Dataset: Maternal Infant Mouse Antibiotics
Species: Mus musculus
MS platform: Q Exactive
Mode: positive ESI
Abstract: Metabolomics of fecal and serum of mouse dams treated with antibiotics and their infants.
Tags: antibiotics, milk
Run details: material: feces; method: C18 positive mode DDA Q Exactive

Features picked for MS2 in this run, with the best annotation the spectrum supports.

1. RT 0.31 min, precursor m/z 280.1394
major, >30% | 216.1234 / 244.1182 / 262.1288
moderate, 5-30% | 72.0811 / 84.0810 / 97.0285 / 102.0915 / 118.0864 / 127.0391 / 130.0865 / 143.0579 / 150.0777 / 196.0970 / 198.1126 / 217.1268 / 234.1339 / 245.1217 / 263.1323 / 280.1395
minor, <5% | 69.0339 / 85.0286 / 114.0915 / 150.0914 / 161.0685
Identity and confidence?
Fragments: 262.1288 C11H20NO6+, 244.1182 C11H18NO5+, 216.1234 C10H18NO4+. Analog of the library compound (CC(C)(C)C(N)C(=O)OCC(=O)C(O)C(O)C(O)CO); mass difference -14.0157, -CH2. 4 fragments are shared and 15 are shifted. So [M+H]+ of C11H21NO7. The scaffold is a hypothesis.

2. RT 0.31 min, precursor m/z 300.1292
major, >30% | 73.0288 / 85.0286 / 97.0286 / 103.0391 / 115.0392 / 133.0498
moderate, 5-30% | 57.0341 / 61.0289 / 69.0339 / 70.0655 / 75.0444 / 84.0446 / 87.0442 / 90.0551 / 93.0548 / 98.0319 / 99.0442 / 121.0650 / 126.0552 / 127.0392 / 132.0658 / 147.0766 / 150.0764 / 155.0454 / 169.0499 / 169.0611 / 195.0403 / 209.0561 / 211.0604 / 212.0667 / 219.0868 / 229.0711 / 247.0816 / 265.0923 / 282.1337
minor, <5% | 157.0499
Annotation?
Fragments: 133.0498 C5H9O4+, 115.0392 C5H7O3+, 103.0391 C4H7O3+, 97.0286 C5H5O2+, 85.0286 C4H5O2+, 73.0288 C3H5O2+. C10H22NO9+; most likely C10H18O9 as [M+NH4]+. No structure assigned. (p = 0.99)

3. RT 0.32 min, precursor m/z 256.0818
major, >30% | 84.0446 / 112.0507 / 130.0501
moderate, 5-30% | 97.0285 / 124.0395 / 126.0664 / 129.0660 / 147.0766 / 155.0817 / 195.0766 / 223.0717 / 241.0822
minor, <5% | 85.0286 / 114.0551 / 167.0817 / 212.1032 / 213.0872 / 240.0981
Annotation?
Assigned ions: 130.0501 C5H8NO3+, 84.0446 C4H6NO+. Composition C11H14NO6+; not identified further. (p = 0.91).
Chance of each structure for C11H13NO6 [M+H]+: ribosylnicotinic acid, O=C([O-])c1ccc[n+](C2OC(CO)C(O)C2O)c1, p=0.32 | something else, p=0.68

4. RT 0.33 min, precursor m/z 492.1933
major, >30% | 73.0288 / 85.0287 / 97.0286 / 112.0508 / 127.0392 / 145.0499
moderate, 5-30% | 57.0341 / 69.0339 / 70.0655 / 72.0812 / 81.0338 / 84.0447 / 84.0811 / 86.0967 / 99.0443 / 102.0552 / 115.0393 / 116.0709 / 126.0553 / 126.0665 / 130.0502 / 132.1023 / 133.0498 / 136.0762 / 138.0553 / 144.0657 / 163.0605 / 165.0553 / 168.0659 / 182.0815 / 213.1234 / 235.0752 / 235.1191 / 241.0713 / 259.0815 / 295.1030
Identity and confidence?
Fragments: 145.0499 C6H9O4+, 133.0498 C5H9O4+, 127.0392 C6H7O3+, 97.0286 C5H5O2+, 85.0287 C4H5O2+, 73.0288 C3H5O2+. Composition C17H34NO15+; not identified further. (p = 0.99)

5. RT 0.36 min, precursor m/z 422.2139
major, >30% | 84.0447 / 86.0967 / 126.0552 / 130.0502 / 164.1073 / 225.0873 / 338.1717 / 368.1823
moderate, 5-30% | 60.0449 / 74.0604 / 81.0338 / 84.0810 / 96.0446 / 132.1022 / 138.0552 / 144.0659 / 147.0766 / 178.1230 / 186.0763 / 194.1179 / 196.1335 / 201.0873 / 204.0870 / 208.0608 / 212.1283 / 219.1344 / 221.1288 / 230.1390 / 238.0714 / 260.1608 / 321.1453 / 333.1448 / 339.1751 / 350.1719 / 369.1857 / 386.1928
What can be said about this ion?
C17H32N3O9+; most likely C17H31N3O9 as [M+H]+. No structure assigned. (p = 0.95)

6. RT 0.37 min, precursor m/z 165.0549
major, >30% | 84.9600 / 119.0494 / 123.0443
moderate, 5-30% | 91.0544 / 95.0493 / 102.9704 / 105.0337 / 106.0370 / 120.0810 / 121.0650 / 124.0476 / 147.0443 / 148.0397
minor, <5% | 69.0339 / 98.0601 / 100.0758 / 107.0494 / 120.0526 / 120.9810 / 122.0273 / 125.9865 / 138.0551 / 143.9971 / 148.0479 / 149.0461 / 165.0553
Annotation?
Fragment formulas: 147.0443 C9H7O2+, 123.0443 C7H7O2+, 119.0494 C8H7O+, 105.0337 C7H5O+, 95.0493 C6H7O+, 91.0544 C7H7+. Composition C9H9O3+; not identified further. (p = 1.00)

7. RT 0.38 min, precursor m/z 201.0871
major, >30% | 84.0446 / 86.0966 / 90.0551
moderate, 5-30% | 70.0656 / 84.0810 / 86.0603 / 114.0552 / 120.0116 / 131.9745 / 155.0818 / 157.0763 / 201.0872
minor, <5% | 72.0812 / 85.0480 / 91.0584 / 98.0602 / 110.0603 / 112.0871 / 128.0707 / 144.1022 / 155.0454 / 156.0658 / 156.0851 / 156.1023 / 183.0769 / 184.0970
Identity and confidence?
Assigned ions: 90.0551 C3H8NO2+, 84.0446 C4H6NO+. Composition C8H13N2O4+; not identified further. Class: Carboxylic acids and derivatives. (p = 0.99) Co-elutes with 5, which gives this ion as a fragment: possibly formed in the source.

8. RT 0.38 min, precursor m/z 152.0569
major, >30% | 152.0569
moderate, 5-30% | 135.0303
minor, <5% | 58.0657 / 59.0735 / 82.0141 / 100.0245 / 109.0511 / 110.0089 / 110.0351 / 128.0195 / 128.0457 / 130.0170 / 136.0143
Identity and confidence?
Assigned ions: 135.0303 C5H3N4O+, 110.0351 C4H4N3O+, 109.0511 C4H5N4+. Composition C5H6N5O+; not identified further. (p = 1.00)

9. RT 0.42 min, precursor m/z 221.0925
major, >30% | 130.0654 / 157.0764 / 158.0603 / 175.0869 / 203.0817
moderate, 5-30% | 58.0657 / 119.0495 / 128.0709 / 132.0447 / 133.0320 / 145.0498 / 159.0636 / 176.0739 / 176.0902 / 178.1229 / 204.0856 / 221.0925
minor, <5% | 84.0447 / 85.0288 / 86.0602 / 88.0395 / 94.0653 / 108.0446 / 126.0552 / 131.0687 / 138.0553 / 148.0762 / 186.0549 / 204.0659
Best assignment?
Fragment formulas: 175.0869 C10H11N2O+, 158.0603 C10H8NO+, 157.0764 C10H9N2+. C11H13N2O3+; most likely C11H12N2O3 as [M+H]+. No structure assigned. (p = 0.97).
Chance of each structure for C11H12N2O3 [M+H]+: Oxindolylalanine, NC(CC1C(=O)Nc2ccccc21)C(=O)O, p=0.33 | O=C(O)C1CC2(O)c3ccccc3NC2N1, p=0.12 | O=CC1CC2(O)c3ccccc3NC2(O)N1, p=0.05 | something else, p=0.50

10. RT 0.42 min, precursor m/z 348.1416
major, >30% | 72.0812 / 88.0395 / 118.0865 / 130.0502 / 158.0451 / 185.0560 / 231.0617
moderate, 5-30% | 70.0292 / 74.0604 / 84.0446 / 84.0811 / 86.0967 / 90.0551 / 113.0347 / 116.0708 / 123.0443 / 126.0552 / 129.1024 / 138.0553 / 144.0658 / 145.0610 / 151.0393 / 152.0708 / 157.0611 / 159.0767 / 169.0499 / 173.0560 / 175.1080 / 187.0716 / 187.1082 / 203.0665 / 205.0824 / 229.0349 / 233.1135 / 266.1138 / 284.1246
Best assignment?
Main product ions: 231.0617 C8H11N2O6+, 185.0560 C7H9N2O4+, 88.0395 C3H6NO2+, 72.0812 C4H10N+. C13H22N3O8+; most likely C13H21N3O8 as [M+H]+. No structure assigned. (p = 0.97).
Chance of each structure for C13H21N3O8 [M+H]+: Asp-Asp-Val, CC(C)C(NC(=O)C(CC(=O)O)NC(=O)C(N)CC(=O)O)C(=O)O, p=0.47 | something else, p=0.53

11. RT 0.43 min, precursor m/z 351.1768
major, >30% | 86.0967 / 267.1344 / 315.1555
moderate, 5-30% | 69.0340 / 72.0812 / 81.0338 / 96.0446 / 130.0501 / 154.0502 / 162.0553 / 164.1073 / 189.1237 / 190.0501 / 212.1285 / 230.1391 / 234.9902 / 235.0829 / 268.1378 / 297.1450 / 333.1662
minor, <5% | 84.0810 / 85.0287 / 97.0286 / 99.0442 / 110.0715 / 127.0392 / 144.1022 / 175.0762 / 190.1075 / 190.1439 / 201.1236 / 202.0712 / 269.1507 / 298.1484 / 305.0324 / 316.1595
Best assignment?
Fragment formulas: 315.1555 C14H23N2O6+, 267.1344 C13H19N2O4+, 190.0501 C10H8NO3+, 164.1073 C10H14NO+, 154.0502 C7H8NO3+, 86.0967 C5H12N+. C14H27N2O8+; most likely C14H26N2O8 as [M+H]+. No structure assigned. (p = 0.97).
Chance of each structure for C14H26N2O8 [M+H]+: CC(C)CC(NCC(=O)C(O)C(O)C(O)CO)C(=O)NCC(=O)O (in silico), p=0.10 | CC(C)CC(NC(C=O)C(O)C(O)C(O)CO)C(=O)NCC(=O)O (in silico), p=0.03 | something else, p=0.87

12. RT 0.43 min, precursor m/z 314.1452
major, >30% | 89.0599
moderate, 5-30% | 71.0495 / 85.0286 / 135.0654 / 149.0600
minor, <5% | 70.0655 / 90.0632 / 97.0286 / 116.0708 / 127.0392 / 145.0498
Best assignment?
Assigned ions: 149.0600 C9H9O2+, 135.0654 C5H11O4+, 89.0599 C4H9O2+. Composition C11H24NO9+; not identified further. (p = 1.00)

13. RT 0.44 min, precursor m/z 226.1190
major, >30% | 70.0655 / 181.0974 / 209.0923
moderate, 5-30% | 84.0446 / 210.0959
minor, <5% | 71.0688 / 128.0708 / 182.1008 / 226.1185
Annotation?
Assigned ions: 209.0923 C10H13N2O3+, 181.0974 C9H13N2O2+, 70.0655 C4H8N+. Composition C10H16N3O3+; not identified further. (p = 1.00)

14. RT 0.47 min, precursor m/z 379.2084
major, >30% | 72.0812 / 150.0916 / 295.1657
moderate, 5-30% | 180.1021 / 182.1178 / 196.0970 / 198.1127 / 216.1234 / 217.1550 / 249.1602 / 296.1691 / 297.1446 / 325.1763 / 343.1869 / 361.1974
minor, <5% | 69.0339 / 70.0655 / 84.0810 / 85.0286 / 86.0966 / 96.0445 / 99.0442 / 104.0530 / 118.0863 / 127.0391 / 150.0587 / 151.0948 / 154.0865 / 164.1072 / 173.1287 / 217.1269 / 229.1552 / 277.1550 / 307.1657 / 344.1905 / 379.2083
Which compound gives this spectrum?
Assigned ions: 295.1657 C15H23N2O4+, 150.0916 C9H12NO+, 72.0812 C4H10N+. C16H31N2O8+; most likely C16H30N2O8 as [M+H]+. No structure assigned. (p = 0.99).
Chance of each structure for C16H30N2O8 [M+H]+: CC(C)C(NC(=O)C(NCC(=O)C(O)C(O)C(O)CO)C(C)C)C(=O)O (in silico), p=0.12 | CC(C)C(NC(=O)C(NCC1(O)OC(CO)C(O)C1O)C(C)C)C(=O)O (in silico), p=0.04 | something else, p=0.84

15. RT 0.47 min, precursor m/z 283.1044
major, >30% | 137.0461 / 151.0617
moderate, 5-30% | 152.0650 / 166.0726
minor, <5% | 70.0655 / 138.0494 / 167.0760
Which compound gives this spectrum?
Fragment formulas: 151.0617 C6H7N4O+, 137.0461 C5H5N4O+. Composition C11H15N4O5+; not identified further. (p = 0.94)

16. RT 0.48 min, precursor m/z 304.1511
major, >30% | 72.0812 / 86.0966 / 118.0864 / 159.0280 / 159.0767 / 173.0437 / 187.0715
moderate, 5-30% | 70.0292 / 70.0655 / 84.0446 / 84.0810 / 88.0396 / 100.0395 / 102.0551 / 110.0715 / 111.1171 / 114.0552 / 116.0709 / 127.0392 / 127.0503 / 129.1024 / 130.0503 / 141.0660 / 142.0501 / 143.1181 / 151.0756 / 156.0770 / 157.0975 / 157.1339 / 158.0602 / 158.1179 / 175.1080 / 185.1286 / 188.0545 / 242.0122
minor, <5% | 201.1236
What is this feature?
Fragments: 159.0767 C6H11N2O3+, 72.0812 C4H10N+. C12H22N3O6+; most likely C12H21N3O6 as [M+H]+. No structure assigned. (p = 0.94)

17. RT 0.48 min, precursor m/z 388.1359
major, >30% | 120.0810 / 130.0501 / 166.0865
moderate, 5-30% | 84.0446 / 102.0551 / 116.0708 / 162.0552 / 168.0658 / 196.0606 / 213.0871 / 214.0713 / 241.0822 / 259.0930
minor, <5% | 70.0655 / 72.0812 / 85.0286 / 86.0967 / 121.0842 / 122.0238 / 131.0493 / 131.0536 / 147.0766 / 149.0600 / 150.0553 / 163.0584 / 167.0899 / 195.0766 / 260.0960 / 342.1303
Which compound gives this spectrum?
Main product ions: 166.0865 C9H12NO2+, 130.0501 C5H8NO3+, 120.0810 C8H10N+, 84.0446 C4H6NO+. Best formula C15H21N3O9 as [M+H]+; not identified further.

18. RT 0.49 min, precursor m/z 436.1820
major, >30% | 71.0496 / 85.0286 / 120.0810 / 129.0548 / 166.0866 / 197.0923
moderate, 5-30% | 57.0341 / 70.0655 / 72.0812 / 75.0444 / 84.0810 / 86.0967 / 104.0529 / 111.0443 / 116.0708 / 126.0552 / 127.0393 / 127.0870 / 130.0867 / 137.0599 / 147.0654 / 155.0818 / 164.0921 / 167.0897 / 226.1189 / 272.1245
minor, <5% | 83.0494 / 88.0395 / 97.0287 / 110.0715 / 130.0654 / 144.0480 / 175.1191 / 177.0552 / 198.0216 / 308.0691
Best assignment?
Assigned ions: 166.0866 C9H12NO2+, 85.0286 C4H5O2+. Composition C18H30NO11+; not identified further. (p = 1.00)
